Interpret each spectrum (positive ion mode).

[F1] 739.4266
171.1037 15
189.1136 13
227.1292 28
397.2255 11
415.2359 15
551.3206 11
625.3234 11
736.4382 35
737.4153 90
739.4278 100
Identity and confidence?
Unassigned. Observed at 7.2 min.

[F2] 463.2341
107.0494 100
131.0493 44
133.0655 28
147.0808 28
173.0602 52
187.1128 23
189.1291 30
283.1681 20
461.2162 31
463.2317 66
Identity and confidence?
[M+H]+ of C25H34O8. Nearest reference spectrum 2-[1,7-bis(4-hydroxyphenyl)heptan-3-yloxy]-6-(hydroxymethyl)oxane-3,4,5-triol, OCC1OC(OC(CCCCc2ccc(O)cc2)CCc2ccc(O)cc2)C(O)C(O)C1O; the fit is partial, so an isomer is as likely. Observed at 4.7 min.
Assigned peaks: 463.2317: C25H35O8+ precursor; 283.1681: C19H23O2+; 189.1291: C13H17O+; 187.1128: C13H15O+; 173.0602: C11H9O2+; 147.0808: C10H11O+; 133.0655: C9H9O+; 131.0493: C9H7O+; 107.0494: C7H7O+

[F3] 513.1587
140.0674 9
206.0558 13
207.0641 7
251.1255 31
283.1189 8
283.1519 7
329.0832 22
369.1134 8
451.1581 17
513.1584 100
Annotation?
Likely formula C21H30O13 ([M+Na]+, ion C21H30NaO13+). Observed at 3.1 min.
Possible structures for C21H30O13 [M+Na]+ (probability): COc1cc(CO)cc(OC)c1OC1OC(COC(=O)CC(C)(O)CC(=O)O)C(O)C(O)C1O (in silico) 20%; COc1cc(OC2OC(COC(=O)CC(C)(O)CC(=O)O)C(O)C(O)C2O)cc(OC)c1OC (in silico) 3%; other 77%
Assigned peaks: 513.1584: C21H30NaO13+ precursor; 451.1581: C20H28NaO10+; 369.1134: C15H22NaO9+; 329.0832: C12H18NaO9+; 251.1255: C12H20NaO4+

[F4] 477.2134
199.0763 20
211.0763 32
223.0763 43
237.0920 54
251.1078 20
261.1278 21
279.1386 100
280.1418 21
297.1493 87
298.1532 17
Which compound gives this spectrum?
Likely formula C25H32O9 ([M+H]+, ion C25H33O9+). Observed at 4.4 min.
Assigned peaks: 297.1493: C19H21O3+; 279.1386: C19H19O2+; 261.1278: C19H17O+; 251.1078: C17H15O2+; 237.0920: C16H13O2+; 223.0763: C15H11O2+; 211.0763: C14H11O2+; 199.0763: C13H11O2+

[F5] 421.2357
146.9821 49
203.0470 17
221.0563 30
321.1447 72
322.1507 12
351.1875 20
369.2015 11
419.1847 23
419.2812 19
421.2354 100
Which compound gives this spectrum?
Tentative: Tri(butoxyethyl)phosphate (C18H39O7P, [M+Na]+), CCCCOCCOP(=O)(OCCOCCCC)OCCOCCCC, or a close isomer. Observed at 7.4 min.
Assigned peaks: 421.2354: C18H39NaO7P+ precursor; 321.1447: C12H27NaO6P+; 146.9821: C2H5NaO4P+

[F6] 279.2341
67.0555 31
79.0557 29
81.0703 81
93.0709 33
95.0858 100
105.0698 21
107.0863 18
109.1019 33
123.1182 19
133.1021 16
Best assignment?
[M+H]+ of C18H30O2. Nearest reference: FA 18:3; the fit is partial. The chain is known only by its carbons and double bonds. Observed at 7.1 min.
Assigned peaks: 133.1021: C10H13+; 123.1182: C9H15+; 109.1019: C8H13+; 107.0863: C8H11+; 105.0698: C8H9+; 95.0858: C7H11+; 93.0709: C7H9+; 81.0703: C6H9+; 79.0557: C6H7+; 67.0555: C5H7+

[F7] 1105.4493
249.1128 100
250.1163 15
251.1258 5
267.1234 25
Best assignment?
The ion is C54H73O24+. Observed at 3.9 min.
Possible structures for C27H36O12 [2M+H]+ (probability): Lyoniside, COc1cc(C2c3c(cc(OC)c(O)c3OC)CC(CO)C2COC2OCC(O)C(O)C2O)cc(OC)c1O 30%; COc1cc(C2c3c(cc(OC)c(OC4OCC(O)C(O)C4O)c3OC)CC(CO)C2CO)cc(OC)c1O 12%; COc1cc(C2c3c(cc(OC)c(O)c3OC)CC(COC3C(O)OCC(O)C3O)C2CO)cc(OC)c1O 4%; other 54%
Assigned peaks: 267.1234: C14H19O5+; 251.1258: C14H19O4+; 249.1128: C14H17O4+

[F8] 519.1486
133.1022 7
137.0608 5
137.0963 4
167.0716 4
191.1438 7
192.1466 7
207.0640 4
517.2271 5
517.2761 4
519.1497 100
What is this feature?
Likely formula C23H28O12 ([M+Na]+, ion C23H28NaO12+). This ion alone may not settle the call. Observed at 4.4 min.
Assigned peaks: 519.1497: C23H28NaO12+ precursor; 191.1438: C13H19O+; 167.0716: C9H11O3+; 137.0963: C9H13O+; 137.0608: C8H9O2+; 133.1022: C10H13+

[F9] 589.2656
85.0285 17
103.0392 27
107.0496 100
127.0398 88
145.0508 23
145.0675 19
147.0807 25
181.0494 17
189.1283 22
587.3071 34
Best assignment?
The ion is C31H41O11+. Observed at 5.0 min.
Assigned peaks: 189.1283: C13H17O+; 181.0494: C9H9O4+; 147.0807: C10H11O+; 145.0508: C6H9O4+; 127.0398: C6H7O3+; 107.0496: C7H7O+; 103.0392: C4H7O3+; 85.0285: C4H5O2+

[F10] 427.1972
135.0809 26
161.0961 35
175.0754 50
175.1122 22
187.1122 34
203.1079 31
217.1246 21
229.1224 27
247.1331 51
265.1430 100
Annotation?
Likely formula C21H30O9 ([M+H]+, ion C21H31O9+). Observed at 2.7 min.
Assigned peaks: 265.1430: C15H21O4+; 247.1331: C15H19O3+; 229.1224: C15H17O2+; 217.1246: C14H17O2+; 203.1079: C13H15O2+; 187.1122: C13H15O+; 175.1122: C12H15O+; 175.0754: C11H11O2+; 161.0961: C11H13O+; 135.0809: C9H11O+

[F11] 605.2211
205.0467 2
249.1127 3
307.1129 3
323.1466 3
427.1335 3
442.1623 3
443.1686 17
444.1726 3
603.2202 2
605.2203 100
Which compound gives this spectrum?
Likely formula C28H38O13 ([M+Na]+, ion C28H38NaO13+). Observed at 3.5 min.
Possible structures for C28H38O13 [M+Na]+ (probability): Lyoniresinol 9'-glucoside, COc1cc(C2c3c(cc(OC)c(O)c3OC)CC(CO)C2COC2OC(CO)C(O)C(O)C2O)cc(OC)c1O 21%; 5,5'-Dimethoxylariciresinol 4-O-glucoside, COc1cc(CC2COC(c3cc(OC)c(OC4OC(CO)C(O)C(O)C4O)c(OC)c3)C2CO)cc(OC)c1O 12%; Tortoside B (Manglieside E), COc1cc(C2OCC(Cc3cc(OC)c(OC4OC(CO)C(O)C(O)C4O)c(OC)c3)C2CO)cc(OC)c1O 10%; COc1cc(C2CC(CO)C(Cc3cc(OC)c(OC4OC(CO)C(O)C(O)C4O)c(OC)c3)O2)cc(OC)c1O 7%; other 50%
Assigned peaks: 605.2203: C28H38NaO13+ precursor; 443.1686: C22H28NaO8+; 427.1335: C21H24NaO8+; 205.0467: C9H10NaO4+

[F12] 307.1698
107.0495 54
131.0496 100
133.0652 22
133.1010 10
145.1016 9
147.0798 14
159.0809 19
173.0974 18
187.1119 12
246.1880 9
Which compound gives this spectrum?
The ion is C21H23O2+. Observed at 4.7 min.
Assigned peaks: 187.1119: C13H15O+; 173.0974: C12H13O+; 159.0809: C11H11O+; 147.0798: C10H11O+; 145.1016: C11H13+; 133.1010: C10H13+; 133.0652: C9H9O+; 131.0496: C9H7O+; 107.0495: C7H7O+

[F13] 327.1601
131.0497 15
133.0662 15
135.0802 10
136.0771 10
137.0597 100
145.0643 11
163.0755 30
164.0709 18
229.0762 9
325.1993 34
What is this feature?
The ion is C20H23O4+. Observed at 4.0 min.
Possible structures (probability): Secoisolariciresinol, COc1cc(CC(CO)C(CO)Cc2ccc(O)c(OC)c2)ccc1O as [M+H-2H2O]+ 26%; CC=Cc1cc(OC)c2c(c1)C(C)C(c1ccc(O)c(OC)c1)O2 as [M+H]+ 4%; other 70%
Assigned peaks: 163.0755: C10H11O2+; 145.0643: C10H9O+; 137.0597: C8H9O2+; 135.0802: C9H11O+; 133.0662: C9H9O+; 131.0497: C9H7O+

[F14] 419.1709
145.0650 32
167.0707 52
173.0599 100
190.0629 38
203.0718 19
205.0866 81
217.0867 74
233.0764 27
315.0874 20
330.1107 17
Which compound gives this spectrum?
Tentative: syringaresinol (C22H26O8, [M+H]+), COc1cc(C2OCC3C(c4cc(OC)c(O)c(OC)c4)OCC23)cc(OC)c1O, or a close isomer. Observed at 4.1 min.
Assigned peaks: 315.0874: C17H15O6+; 217.0867: C13H13O3+; 205.0866: C12H13O3+; 203.0718: C12H11O3+; 173.0599: C11H9O2+; 167.0707: C9H11O3+; 145.0650: C10H9O+

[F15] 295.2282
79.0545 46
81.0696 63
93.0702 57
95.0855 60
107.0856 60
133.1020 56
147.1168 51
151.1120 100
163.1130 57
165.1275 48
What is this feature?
[M+H]+ of C18H30O3. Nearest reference: FA 18:3;O; the fit is partial. Observed at 5.3 min.
Assigned peaks: 165.1275: C11H17O+; 151.1120: C10H15O+; 147.1168: C11H15+; 133.1020: C10H13+; 107.0856: C8H11+; 95.0855: C7H11+; 93.0702: C7H9+; 81.0696: C6H9+; 79.0545: C6H7+

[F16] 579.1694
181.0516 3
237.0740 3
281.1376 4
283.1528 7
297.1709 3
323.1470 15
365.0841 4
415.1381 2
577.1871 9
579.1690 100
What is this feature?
Likely formula C25H32O14 ([M+Na]+, ion C25H32NaO14+). Observed at 3.5 min.
Possible structures for C25H32O14 [M+Na]+ (probability): COc1cc(C(O)C(O)CO)ccc1OC1OC(COC(=O)c2cc(OC)c(O)c(OC)c2)C(O)C(O)C1O (in silico) 18%; other 82%
Assigned peaks: 579.1690: C25H32NaO14+ precursor; 181.0516: C9H9O4+

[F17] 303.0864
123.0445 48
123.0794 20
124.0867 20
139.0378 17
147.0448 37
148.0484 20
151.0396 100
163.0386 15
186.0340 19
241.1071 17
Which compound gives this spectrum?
The ion is C16H15O6+. Observed at 3.3 min.
Assigned peaks: 163.0386: C9H7O3+; 151.0396: C8H7O3+; 147.0448: C9H7O2+; 139.0378: C7H7O3+; 123.0794: C8H11O+; 123.0445: C7H7O2+

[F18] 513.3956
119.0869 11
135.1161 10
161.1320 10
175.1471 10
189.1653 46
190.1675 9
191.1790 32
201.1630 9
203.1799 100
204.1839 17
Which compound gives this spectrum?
The ion is C33H53O4+. Observed at 9.4 min.
Assigned peaks: 203.1799: C15H23+; 201.1630: C15H21+; 191.1790: C14H23+; 189.1653: C14H21+; 175.1471: C13H19+; 161.1320: C12H17+; 135.1161: C10H15+; 119.0869: C9H11+

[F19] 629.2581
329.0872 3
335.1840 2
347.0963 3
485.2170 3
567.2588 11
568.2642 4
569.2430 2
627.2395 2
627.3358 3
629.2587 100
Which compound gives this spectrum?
Likely formula C31H42O12 ([M+Na]+, ion C31H42NaO12+). Observed at 4.9 min.
Assigned peaks: 629.2587: C31H42NaO12+ precursor; 567.2588: C30H40NaO9+

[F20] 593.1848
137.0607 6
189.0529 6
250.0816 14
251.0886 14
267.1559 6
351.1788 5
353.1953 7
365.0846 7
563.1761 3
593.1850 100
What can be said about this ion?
Likely formula C26H34O14 ([M+Na]+, ion C26H34NaO14+). Class: Tannins. Observed at 3.7 min.
Possible structures for C26H34O14 [M+Na]+ (probability): COc1cc(C(=O)OCC2OC(Oc3c(OC)cc(CC(O)CO)cc3OC)C(O)C(O)C2O)cc(OC)c1O (in silico) 20%; other 80%
Assigned peaks: 593.1850: C26H34NaO14+ precursor; 563.1761: C25H32NaO13+; 267.1559: C13H24NaO4+; 189.0529: C9H10NaO3+; 137.0607: C8H9O2+

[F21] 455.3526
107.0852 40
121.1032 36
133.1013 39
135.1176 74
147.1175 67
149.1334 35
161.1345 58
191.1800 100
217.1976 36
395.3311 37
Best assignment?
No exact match. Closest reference: 4,5,9,9,13,20,20-heptamethyl-24-oxahexacyclo[17.3.2.0<1,18>.0<4,17>.0<5,14>.0< 8,13>]tetracos-10-yl acetate, CC(=O)OC1CCC2(C)C(CCC3(C)C2CCC2C4C5OCC4(CCC5(C)C)CCC23C)C1(C)C ([M+H]+ 485.3989), shifted by -30.0470 (-C2H6). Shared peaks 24, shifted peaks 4. Formula C30H46O3, [M+H]+. Treat the relationship as a lead only. Observed at 8.6 min.
Assigned peaks: 395.3311: C28H43O+; 217.1976: C16H25+; 191.1800: C14H23+; 161.1345: C12H17+; 149.1334: C11H17+; 147.1175: C11H15+; 135.1176: C10H15+; 133.1013: C10H13+; 121.1032: C9H13+; 107.0852: C8H11+

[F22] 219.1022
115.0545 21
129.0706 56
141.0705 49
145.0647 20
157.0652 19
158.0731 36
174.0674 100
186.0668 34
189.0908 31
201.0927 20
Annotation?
The ion is C13H15O3+. Observed at 4.0 min.
Assigned peaks: 201.0927: C13H13O2+; 189.0908: C12H13O2+; 157.0652: C11H9O+; 145.0647: C10H9O+; 141.0705: C11H9+; 129.0706: C10H9+; 115.0545: C9H7+

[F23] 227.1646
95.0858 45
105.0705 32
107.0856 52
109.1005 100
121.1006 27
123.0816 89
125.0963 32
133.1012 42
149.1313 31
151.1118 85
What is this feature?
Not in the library, but it fragments like ilicic acid (C=C(C(=O)O)C1CCC2(C)CCCC(C)(O)C2C1) offset by -26.0157 = -C2H2. (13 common, 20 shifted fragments) That gives C13H22O3 ([M+H]+). Treat the relationship as a lead only. Observed at 4.0 min.
Assigned peaks: 151.1118: C10H15O+; 149.1313: C11H17+; 133.1012: C10H13+; 123.0816: C8H11O+; 121.1006: C9H13+; 109.1005: C8H13+; 107.0856: C8H11+; 105.0705: C8H9+; 95.0858: C7H11+

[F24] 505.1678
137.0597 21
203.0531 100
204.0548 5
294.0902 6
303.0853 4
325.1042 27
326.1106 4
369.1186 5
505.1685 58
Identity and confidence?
C23H30O11, [M+Na]+: Hovetrichoside A or an isomer (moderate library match). O1C(CO)C(O)C(O)C(O)C1OC(c1ccc(O)c(OC)c1)C(CO)c1ccc(O)c(OC)c1. Observed at 2.9 min.
Assigned peaks: 505.1685: C23H30NaO11+ precursor; 325.1042: C17H18NaO5+; 203.0531: C6H12NaO6+

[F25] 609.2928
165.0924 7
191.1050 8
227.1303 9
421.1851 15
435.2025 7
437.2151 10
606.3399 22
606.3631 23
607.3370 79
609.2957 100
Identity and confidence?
No annotation. Observed at 6.1 min.

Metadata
Organism: Homo sapiens
Acquired on: maXis
Preparation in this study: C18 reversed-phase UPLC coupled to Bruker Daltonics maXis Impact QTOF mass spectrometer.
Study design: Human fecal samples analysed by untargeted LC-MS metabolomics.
Material: feces
Method: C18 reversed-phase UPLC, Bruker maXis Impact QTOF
Study: ONR - Human- QTOF
Keywords: human, fecal
Repository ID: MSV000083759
